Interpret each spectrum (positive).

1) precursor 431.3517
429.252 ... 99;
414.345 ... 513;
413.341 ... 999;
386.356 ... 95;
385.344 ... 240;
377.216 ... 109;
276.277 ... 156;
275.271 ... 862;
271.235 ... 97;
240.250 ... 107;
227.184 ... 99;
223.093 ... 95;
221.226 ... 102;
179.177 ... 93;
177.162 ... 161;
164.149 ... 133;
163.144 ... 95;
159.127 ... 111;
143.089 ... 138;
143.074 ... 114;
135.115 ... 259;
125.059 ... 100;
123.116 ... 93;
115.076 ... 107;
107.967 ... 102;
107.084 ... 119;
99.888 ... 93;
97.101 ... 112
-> Composition C28H47O3+; not identified further. Estimated probability 0.98. tR 8.3 min.
Peak formulas, by exact mass: 97.101 = C7H13+ | 115.076 = C6H11O2+ | 123.116 = C9H15+ | 125.059 = C7H9O2+ | 221.226 = C16H29+ | 275.271 = C20H35+ | 385.344 = C27H45O+ (CH2O2 lost) | 413.341 = C28H45O2+ (H2O lost)

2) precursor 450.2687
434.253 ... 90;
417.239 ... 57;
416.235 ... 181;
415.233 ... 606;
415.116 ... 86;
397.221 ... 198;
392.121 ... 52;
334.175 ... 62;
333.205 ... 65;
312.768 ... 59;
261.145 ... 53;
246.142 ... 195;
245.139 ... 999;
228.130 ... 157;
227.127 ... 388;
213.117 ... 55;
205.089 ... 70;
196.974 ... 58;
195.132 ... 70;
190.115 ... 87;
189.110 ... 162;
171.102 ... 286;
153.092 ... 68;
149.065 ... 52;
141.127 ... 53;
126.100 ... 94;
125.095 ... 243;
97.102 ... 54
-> Best ion formula, uncertain: C21H40NO9+. tR 4.4 min.
Peak formulas, by exact mass: 97.102 = C7H13+ | 125.095 = C8H13O+ | 141.127 = C9H17O+ | 153.092 = C9H13O2+ | 171.102 = C9H15O3+ | 227.127 = C12H19O4+ | 245.139 = C12H21O5+ | 333.205 = C20H29O4+ | 397.221 = C21H33O7+ (2 H2O + NH3 lost) | 415.233 = C21H35O8+ (H2O + NH3 lost)

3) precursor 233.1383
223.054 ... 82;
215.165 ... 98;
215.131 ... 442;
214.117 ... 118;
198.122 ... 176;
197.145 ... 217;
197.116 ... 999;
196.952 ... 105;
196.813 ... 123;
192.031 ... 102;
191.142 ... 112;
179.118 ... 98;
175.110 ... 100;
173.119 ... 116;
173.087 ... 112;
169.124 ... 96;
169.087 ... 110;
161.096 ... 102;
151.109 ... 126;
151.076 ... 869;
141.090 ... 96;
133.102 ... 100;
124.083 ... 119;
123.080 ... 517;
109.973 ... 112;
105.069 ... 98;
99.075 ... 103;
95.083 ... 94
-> Composition C11H21O5+; not identified further. Estimated probability 0.91. tR 3.1 min.
Peak formulas, by exact mass: 105.069 = C8H9+ | 123.080 = C8H11O+ | 133.102 = C10H13+ | 141.090 = C8H13O2+ (C3H8O3 lost) | 151.076 = C9H11O2+ (C2H10O3 lost) | 161.096 = C11H13O+ (H8O4 lost) | 169.087 = C9H13O3+ (C2H8O2 lost) | 197.116 = C11H17O3+ (2 H2O lost)

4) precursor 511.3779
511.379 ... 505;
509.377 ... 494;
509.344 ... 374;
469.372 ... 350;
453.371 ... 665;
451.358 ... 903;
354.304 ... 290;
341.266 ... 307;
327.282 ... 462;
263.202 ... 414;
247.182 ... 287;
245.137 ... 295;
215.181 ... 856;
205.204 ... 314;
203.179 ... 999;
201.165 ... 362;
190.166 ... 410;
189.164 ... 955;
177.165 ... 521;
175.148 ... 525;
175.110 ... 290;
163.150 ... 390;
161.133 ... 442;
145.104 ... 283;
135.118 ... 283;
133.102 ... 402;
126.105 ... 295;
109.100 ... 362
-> Composition C33H51O4+; not identified further. Estimated probability 0.90. tR 8.3 min.
Peak formulas, by exact mass: 109.100 = C8H13+ | 161.133 = C12H17+ | 175.148 = C13H19+ | 177.165 = C13H21+ | 189.164 = C14H21+ | 201.165 = C15H21+ | 203.179 = C15H23+ | 215.181 = C16H23+ | 263.202 = C17H27O2+ | 341.266 = C20H37O4+ | 451.358 = C31H47O2+ (C2H4O2 lost) | 453.371 = C31H49O2+ (C2H2O2 lost)

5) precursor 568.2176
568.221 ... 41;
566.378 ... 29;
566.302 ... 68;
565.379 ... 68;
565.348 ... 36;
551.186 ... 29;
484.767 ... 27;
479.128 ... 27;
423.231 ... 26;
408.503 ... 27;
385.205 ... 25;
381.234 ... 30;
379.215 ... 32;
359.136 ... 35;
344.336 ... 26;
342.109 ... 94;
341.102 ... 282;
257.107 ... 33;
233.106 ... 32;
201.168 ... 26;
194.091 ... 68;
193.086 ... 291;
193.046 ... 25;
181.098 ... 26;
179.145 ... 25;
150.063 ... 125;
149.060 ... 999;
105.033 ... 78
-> Ion C30H34NO10+, likely [M+NH4]+ of C30H30O10; structure open. Class: Benzene and substituted derivatives. Estimated probability 0.93. tR 6.2 min.
Peak formulas, by exact mass: 105.033 = C7H5O+ | 149.060 = C9H9O2+ | 193.086 = C11H13O3+ | 341.102 = C19H17O6+ | 568.221 = C30H34NO10+ (precursor)
Chance of each structure for C30H30O10 [M+NH4]+: O=C(OCCOCCOC(=O)c1ccccc1C(=O)OCCOCCOC(=O)c1ccccc1)c1ccccc1 (in silico) 15% | O=C(OCCOCCOC(=O)c1ccc(C(=O)OCCOCCOC(=O)c2ccccc2)cc1)c1ccccc1 (in silico) 6% | other 79%

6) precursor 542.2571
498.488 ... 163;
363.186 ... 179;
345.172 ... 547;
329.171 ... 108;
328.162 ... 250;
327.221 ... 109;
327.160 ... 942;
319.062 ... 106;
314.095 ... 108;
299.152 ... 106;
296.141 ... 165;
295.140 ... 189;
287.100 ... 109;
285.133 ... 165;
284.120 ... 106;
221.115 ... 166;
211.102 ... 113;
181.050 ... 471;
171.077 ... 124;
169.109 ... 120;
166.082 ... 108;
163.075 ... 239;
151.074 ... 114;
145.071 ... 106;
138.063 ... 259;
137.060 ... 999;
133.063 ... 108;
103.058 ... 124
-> Composition C26H40NO11+; not identified further. Estimated probability 0.98. tR 3.1 min.
Peak formulas, by exact mass: 137.060 = C8H9O2+ | 151.074 = C9H11O2+ | 163.075 = C10H11O2+ | 181.050 = C9H9O4+ | 284.120 = C21H16O+• | 285.133 = C14H21O6+ | 287.100 = C12H17NO7+• | 295.140 = C12H23O8+ | 296.141 = C19H20O3+• | 299.152 = C18H21NO3+• | 327.221 = C21H29NO2+• | 345.172 = C23H23NO2+•

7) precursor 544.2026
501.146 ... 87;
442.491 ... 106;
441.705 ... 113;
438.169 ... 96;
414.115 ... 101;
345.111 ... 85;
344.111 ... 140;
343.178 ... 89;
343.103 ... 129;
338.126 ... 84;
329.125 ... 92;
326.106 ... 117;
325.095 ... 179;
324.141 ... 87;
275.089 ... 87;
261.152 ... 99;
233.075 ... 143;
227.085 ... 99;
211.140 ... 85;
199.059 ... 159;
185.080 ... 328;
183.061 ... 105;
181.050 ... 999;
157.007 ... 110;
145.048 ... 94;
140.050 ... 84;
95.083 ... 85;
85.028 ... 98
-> Ion C24H34NO13+, likely [M+NH4]+ of C24H30O13; structure open. Class: Tannins. Estimated probability 0.98. tR 3.4 min.
Peak formulas, by exact mass: 85.028 = C4H5O2+ | 145.048 = C6H9O4+ | 181.050 = C9H9O4+ | 185.080 = C9H13O4+ | 199.059 = C9H11O5+ | 227.085 = C18H11+ | 275.089 = C15H15O5+ | 326.106 = C11H20NO10+ | 329.125 = C15H21O8+ | 343.103 = C15H19O9+ | 344.111 = C15H20O9+•
Chance of each structure for C24H30O13 [M+NH4]+: COc1cc(OC)c(OC2OC(COC(=O)c3cc(OC)c(O)c(OC)c3)C(O)C(O)C2O)c(OC)c1 (in silico) 8% | COc1cc(C(=O)OCC2OC(Oc3cc(OC)c(OC)c(OC)c3)C(O)C(O)C2O)cc(OC)c1O 7% | COc1cc(C(=O)OCC2OC(Oc3c(OC)cc(CO)cc3OC)C(O)C(O)C2O)cc(OC)c1O (in silico) 4% | other 81%

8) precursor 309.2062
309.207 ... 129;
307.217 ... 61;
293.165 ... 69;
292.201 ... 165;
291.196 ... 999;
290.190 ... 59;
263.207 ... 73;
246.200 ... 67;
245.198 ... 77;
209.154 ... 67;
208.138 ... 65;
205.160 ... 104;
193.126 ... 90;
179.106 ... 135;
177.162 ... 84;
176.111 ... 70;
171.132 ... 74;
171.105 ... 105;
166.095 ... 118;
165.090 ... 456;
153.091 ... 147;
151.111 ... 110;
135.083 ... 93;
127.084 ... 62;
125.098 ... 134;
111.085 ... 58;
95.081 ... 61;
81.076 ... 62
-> Composition C18H29O4+; not identified further. Estimated probability 0.94. tR 6.0 min.
Peak formulas, by exact mass: 151.111 = C10H15O+ | 153.091 = C9H13O2+ | 165.090 = C10H13O2+ | 179.106 = C11H15O2+ | 209.154 = C13H21O2+ | 291.196 = C18H27O3+ (H2O lost) | 309.207 = C18H29O4+ (precursor)

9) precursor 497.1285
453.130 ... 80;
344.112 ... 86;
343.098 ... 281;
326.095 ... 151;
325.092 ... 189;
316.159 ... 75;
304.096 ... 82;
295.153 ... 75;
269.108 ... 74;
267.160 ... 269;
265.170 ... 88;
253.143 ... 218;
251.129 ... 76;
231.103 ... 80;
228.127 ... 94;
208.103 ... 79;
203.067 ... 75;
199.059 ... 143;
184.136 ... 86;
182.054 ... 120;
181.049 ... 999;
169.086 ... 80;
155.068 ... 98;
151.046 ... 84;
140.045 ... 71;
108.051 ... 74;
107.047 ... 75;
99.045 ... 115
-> Composition C22H25O13+; not identified further. Estimated probability 0.93. tR 3.0 min.
Peak formulas, by exact mass: 169.086 = C9H13O3+ | 181.049 = C9H9O4+ | 199.059 = C9H11O5+ | 251.129 = C14H19O4+ | 253.143 = C14H21O4+ | 325.092 = C15H17O8+
Chance of each structure for C22H24O13 [M+H]+: COc1cc(C(=O)OCC2OC(Oc3ccc(O)c(C(=O)O)c3)C(O)C(O)C2O)cc(OC)c1O 12% | COc1cc(C(=O)OCC2OC(Oc3cc(C(=O)O)ccc3O)C(O)C(O)C2O)cc(OC)c1O 6% | other 82%

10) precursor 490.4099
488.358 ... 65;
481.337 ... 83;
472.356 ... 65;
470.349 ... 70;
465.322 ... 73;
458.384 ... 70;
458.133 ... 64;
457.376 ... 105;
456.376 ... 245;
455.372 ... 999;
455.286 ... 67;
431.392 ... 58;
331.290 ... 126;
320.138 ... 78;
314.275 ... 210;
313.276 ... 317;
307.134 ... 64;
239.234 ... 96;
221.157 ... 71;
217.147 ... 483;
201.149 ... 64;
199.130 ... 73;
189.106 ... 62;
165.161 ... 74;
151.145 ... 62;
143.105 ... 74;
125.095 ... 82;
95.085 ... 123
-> Composition C27H56NO6+; not identified further. Class: Glycerolipids. Estimated probability 0.99. tR 8.1 min.
Peak formulas, by exact mass: 95.085 = C7H11+ | 125.095 = C8H13O+ | 143.105 = C8H15O2+ | 201.149 = C11H21O3+ | 217.147 = C14H19NO+• | 313.276 = C19H37O3+ | 455.372 = C27H51O5+ (H2O + NH3 lost) | 458.384 = C26H52NO5+ (CH4O lost)

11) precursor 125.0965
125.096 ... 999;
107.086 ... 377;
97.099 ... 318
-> Composition C8H13O+; not identified further. Possibly formed in the source. Estimated probability 1.00. tR 3.2 min.
Peak formulas, by exact mass: 107.086 = C8H11+ (H2O lost) | 125.096 = C8H13O+ (precursor)

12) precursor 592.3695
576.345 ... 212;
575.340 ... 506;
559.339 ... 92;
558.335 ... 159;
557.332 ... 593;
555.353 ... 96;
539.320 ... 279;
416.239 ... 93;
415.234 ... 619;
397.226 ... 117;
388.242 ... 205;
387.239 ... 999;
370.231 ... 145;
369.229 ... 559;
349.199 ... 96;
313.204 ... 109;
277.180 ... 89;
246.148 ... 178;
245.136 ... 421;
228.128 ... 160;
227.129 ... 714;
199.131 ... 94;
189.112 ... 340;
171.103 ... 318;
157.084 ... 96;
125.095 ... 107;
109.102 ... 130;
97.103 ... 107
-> Composition C29H54NO11+; not identified further. Estimated probability 0.96. tR 5.3 min.
Peak formulas, by exact mass: 109.102 = C8H13+ | 125.095 = C8H13O+ | 171.103 = C12H13N+• | 189.112 = C9H17O4+ | 227.129 = C12H19O4+ | 245.136 = C12H21O5+ | 246.148 = C15H20NO2+ | 277.180 = C17H25O3+ | 313.204 = C20H27NO2+• | 369.229 = C20H33O6+ | 387.239 = C20H35O7+ | 415.234 = C21H35O8+ | 539.320 = C29H47O9+ (2 H2O + NH3 lost) | 557.332 = C29H49O10+ (H2O + NH3 lost) | 575.340 = C29H51O11+ (NH3 lost)

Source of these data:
Organism listed for the study: Homo sapiens
MS platform: maXis
Preparation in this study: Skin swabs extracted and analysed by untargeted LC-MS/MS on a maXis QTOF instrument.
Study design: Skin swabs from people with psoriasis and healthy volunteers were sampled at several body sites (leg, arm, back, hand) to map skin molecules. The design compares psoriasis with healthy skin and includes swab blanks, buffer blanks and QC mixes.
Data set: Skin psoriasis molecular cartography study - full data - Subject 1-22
